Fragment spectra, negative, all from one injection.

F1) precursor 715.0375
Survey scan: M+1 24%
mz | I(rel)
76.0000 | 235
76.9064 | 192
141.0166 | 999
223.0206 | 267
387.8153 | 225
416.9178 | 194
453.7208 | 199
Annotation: Unassigned. RT 1586 s. Collision energy 30.

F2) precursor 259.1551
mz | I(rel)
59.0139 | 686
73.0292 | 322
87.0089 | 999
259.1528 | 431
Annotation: Composition C13H23O5-; not identified further. (p = 0.99). RT 1585 s. Collision energy 30.
Annotated peaks: 259.1528 C13H23O5- precursor; 87.0089 C3H3O3-; 73.0292 C3H5O2-; 59.0139 C2H3O2-

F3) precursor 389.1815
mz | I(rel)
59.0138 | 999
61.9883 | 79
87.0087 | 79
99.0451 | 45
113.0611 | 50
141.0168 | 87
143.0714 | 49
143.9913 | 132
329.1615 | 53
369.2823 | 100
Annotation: Composition C18H29O9-; not identified further. (p = 1.00). RT 1590 s. Collision energy 30.
Annotated peaks: 329.1615 C16H25O7- (C2H4O2 lost); 143.0714 C7H11O3-; 113.0611 C6H9O2-; 99.0451 C5H7O2-; 87.0087 C3H3O3-; 59.0138 C2H3O2-

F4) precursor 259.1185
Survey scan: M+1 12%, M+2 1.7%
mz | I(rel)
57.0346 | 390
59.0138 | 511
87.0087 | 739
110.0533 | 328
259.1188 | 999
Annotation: Composition C12H19O6-; not identified further. (p = 0.99). RT 1586 s. Collision energy 30.
Annotated peaks: 259.1188 C12H19O6- precursor; 87.0087 C3H3O3-; 59.0138 C2H3O2-; 57.0346 C3H5O-

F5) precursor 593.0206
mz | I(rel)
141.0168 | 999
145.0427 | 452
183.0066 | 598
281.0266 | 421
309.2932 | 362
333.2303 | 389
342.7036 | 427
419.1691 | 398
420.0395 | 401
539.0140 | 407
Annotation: Unassigned. RT 1588 s. Collision energy 30.

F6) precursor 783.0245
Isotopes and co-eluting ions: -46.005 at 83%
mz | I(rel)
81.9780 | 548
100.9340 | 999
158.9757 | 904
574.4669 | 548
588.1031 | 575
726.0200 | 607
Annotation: No confident match or formula. RT 1584 s. Collision energy 30.

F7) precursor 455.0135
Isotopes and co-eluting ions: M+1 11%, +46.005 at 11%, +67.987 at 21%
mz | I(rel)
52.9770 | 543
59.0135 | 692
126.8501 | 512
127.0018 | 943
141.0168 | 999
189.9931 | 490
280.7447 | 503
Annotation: Not annotated. RT 1585 s. Collision energy 30.

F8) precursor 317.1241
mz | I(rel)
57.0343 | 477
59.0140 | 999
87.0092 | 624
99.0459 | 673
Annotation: Composition C14H21O8-; not identified further. (p = 0.95). RT 1589 s. Collision energy 30.
Annotated peaks: 99.0459 C5H7O2-; 87.0092 C3H3O3-; 59.0140 C2H3O2-; 57.0343 C3H5O-

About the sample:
Species: Caenorhabditis elegans
Instrument: Thermo Orbitrap ID-X Tribrid
Run details: time: day 1 adult; material: whole worms (day 1 adults); genotype: osm-8(dr170) mutant; medium: NGM plates with OP50, 51 mM NaCl; method: negative mode lipidomics, C18; chromatography: Reversed phase; Thermo Accucore Vanquish C18+ UHPLC (100 x 2.1mm, 1.5um)
Study: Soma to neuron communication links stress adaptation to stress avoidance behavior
